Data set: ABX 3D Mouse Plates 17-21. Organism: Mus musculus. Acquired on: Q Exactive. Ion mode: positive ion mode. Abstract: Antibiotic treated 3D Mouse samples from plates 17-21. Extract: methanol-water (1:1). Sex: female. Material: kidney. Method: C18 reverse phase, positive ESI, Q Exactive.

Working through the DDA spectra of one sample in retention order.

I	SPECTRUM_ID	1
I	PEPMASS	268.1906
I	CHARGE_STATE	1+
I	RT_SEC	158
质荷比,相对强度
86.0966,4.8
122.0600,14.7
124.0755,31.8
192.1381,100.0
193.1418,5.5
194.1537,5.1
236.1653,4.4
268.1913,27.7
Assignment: Composition C15H26NO3+; not identified further. (p = 0.98).
Peak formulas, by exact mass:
  268.1913 C15H26NO3+ precursor
  236.1653 C14H22NO2+ loss of CH4O
  194.1537 C12H20NO+ loss of C3H6O2
  192.1381 C12H18NO+ loss of C3H8O2
  124.0755 C7H10NO+
  122.0600 C7H8NO+
  86.0966 C5H12N+

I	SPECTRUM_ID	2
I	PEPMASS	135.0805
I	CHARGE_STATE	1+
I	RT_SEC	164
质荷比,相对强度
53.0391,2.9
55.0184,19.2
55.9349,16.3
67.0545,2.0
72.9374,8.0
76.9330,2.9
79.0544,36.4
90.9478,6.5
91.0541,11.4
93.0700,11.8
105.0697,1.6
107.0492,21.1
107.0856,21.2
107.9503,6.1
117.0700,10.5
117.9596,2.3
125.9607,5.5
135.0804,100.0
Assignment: Composition C9H11O+; not identified further. (p = 1.00).
Peak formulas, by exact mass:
  135.0804 C9H11O+ precursor
  117.0700 C9H9+ loss of H2O
  107.0856 C8H11+ loss of CO
  107.0492 C7H7O+ loss of C2H4
  105.0697 C8H9+ loss of CH2O
  93.0700 C7H9+ loss of C2H2O
  91.0541 C7H7+ loss of C2H4O
  79.0544 C6H7+ loss of C3H4O
  67.0545 C5H7+ loss of C4H4O
  55.0184 C3H3O+ loss of C6H8
  53.0391 C4H5+ loss of C5H6O

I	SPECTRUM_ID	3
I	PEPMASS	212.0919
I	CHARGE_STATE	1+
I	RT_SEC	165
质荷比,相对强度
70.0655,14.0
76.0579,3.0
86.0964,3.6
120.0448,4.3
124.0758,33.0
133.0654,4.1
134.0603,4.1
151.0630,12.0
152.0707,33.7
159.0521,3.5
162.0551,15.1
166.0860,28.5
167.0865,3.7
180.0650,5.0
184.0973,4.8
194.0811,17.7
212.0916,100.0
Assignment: C10H14NO4+; most likely C10H13NO4 as [M+H]+. No structure assigned. (p = 0.96).
Peak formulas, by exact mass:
  212.0916 C10H14NO4+ precursor
  194.0811 C10H12NO3+ loss of H2O
  184.0973 C9H14NO3+ loss of CO
  180.0650 C9H10NO3+ loss of CH4O
  166.0860 C9H12NO2+ loss of CH2O2
  162.0551 C9H8NO2+ loss of CH6O2
  152.0707 C8H10NO2+ loss of C2H4O2
  151.0630 C8H9NO2+•
  134.0603 C8H8NO+ loss of C2H6O3
  133.0654 C9H9O+ loss of CH5NO3
  124.0758 C7H10NO+ loss of C3H4O3
  120.0448 C7H6NO+ loss of C3H8O3
  70.0655 C4H8N+

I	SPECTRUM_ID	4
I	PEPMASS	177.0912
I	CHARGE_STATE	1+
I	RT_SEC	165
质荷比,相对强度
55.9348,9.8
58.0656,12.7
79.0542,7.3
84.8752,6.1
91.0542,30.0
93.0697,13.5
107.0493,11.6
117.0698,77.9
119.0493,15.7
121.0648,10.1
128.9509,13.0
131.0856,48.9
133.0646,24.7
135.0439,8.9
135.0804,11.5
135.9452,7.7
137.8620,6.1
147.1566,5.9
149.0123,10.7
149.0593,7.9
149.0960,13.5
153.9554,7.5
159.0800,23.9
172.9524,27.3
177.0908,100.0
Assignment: Composition C11H13O2+; not identified further. (p = 1.00).
Peak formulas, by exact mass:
  177.0908 C11H13O2+ precursor
  159.0800 C11H11O+ loss of H2O
  149.0960 C10H13O+ loss of CO
  149.0593 C9H9O2+ loss of C2H4
  135.0804 C9H11O+ loss of C2H2O
  135.0439 C8H7O2+ loss of C3H6
  133.0646 C9H9O+ loss of C2H4O
  131.0856 C10H11+ loss of CH2O2
  121.0648 C8H9O+ loss of C3H4O
  119.0493 C8H7O+ loss of C3H6O
  117.0698 C9H9+ loss of C2H4O2
  107.0493 C7H7O+ loss of C4H6O
  93.0697 C7H9+ loss of C4H4O2
  91.0542 C7H7+ loss of C4H6O2
  79.0542 C6H7+ loss of C5H6O2

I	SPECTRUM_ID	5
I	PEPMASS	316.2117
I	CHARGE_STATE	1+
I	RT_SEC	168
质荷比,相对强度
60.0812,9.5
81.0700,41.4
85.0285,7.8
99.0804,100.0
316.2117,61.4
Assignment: Composition C16H30NO5+; not identified further. (p = 0.99).
Peak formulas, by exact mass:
  316.2117 C16H30NO5+ precursor
  99.0804 C6H11O+
  85.0285 C4H5O2+
  81.0700 C6H9+
  60.0812 C3H10N+

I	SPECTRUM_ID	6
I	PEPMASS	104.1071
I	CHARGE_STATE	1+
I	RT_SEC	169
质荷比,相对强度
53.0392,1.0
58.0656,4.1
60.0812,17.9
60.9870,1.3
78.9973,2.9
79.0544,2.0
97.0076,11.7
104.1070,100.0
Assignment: Choline, C[N+](C)(C)CCO; C5H14NO, [M]+. No standard was run. Likely class: Organonitrogen compounds. (p = 0.95).
Peak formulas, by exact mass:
  104.1070 C5H14NO+ precursor
  60.0812 C3H10N+ protonated trimethylamine
  58.0656 C3H8N+ dimethyliminium
  53.0392 C4H5+ loss of CH9NO
Candidates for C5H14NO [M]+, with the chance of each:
  Choline, C[N+](C)(C)CCO: 0.95
  none of these: 0.05

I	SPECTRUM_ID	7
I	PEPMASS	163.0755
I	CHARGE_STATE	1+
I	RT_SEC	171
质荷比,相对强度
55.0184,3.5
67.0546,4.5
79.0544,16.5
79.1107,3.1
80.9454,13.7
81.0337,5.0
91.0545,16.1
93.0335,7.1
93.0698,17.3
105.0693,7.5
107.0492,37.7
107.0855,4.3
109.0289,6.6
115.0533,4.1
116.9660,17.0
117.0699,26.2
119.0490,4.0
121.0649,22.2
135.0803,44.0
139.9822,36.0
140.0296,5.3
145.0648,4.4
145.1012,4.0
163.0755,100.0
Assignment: Composition C10H11O2+; not identified further. (p = 0.93).
Peak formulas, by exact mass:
  163.0755 C10H11O2+ precursor
  145.0648 C10H9O+ loss of H2O
  135.0803 C9H11O+ loss of CO
  121.0649 C8H9O+ loss of C2H2O
  119.0490 C8H7O+ loss of C2H4O
  117.0699 C9H9+ loss of CH2O2
  115.0533 C9H7+ loss of CH4O2
  109.0289 C6H5O2+ loss of C4H6
  107.0855 C8H11+ loss of C2O2
  107.0492 C7H7O+ loss of C3H4O
  105.0693 C8H9+ loss of C2H2O2
  93.0698 C7H9+ loss of C3H2O2
  93.0335 C6H5O+ loss of C4H6O
  91.0545 C7H7+ loss of C3H4O2
  81.0337 C5H5O+ loss of C5H6O
  79.0544 C6H7+ loss of C4H4O2
  67.0546 C5H7+ loss of C5H4O2
  55.0184 C3H3O+

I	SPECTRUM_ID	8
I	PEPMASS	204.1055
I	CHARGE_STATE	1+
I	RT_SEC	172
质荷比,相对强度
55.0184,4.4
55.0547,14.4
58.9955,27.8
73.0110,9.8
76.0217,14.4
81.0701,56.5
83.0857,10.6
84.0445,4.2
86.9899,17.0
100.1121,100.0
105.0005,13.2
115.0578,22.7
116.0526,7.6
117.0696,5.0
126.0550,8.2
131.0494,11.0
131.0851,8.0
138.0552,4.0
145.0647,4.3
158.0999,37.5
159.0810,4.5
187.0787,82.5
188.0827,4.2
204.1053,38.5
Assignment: C9H18NO2S+; most likely C9H17NO2S as [M+H]+. No structure assigned. Likely class: Carboxylic acids and derivatives. (p = 0.99).
Peak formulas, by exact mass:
  204.1053 C9H18NO2S+ precursor
  187.0787 C9H15O2S+ loss of NH3
  158.0999 C8H16NS+ loss of CH2O2
  126.0550 C6H8NO2+ loss of C3H10S
  117.0696 C9H9+ loss of H9NO2S
  116.0526 C5H10NS+ loss of C4H8O2
  115.0578 C6H11S+ loss of C3H7NO2
  105.0005 C3H5O2S+ loss of C6H13N
  100.1121 C6H14N+
  86.9899 C3H3OS+
  84.0445 C4H6NO+
  83.0857 C6H11+
  81.0701 C6H9+
  76.0217 C2H6NS+
  73.0110 C3H5S+
  58.9955 C2H3S+
  55.0547 C4H7+
  55.0184 C3H3O+
Candidates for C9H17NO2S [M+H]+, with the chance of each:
  2-pentyl-1,3-thiazolidine-4-carboxylic acid, CCCCCC1NC(C(=O)O)CS1: 0.27
  2-pentan-2-yl-1,3-thiazolidine-4-carboxylic acid, CCCC(C)C1NC(C(=O)O)CS1: 0.12
  CC(C)CCC1NC(C(=O)O)CS1 (in silico): 0.04
  CCC(C)CC1NC(C(=O)O)CS1 (in silico): 0.03
  none of these: 0.54
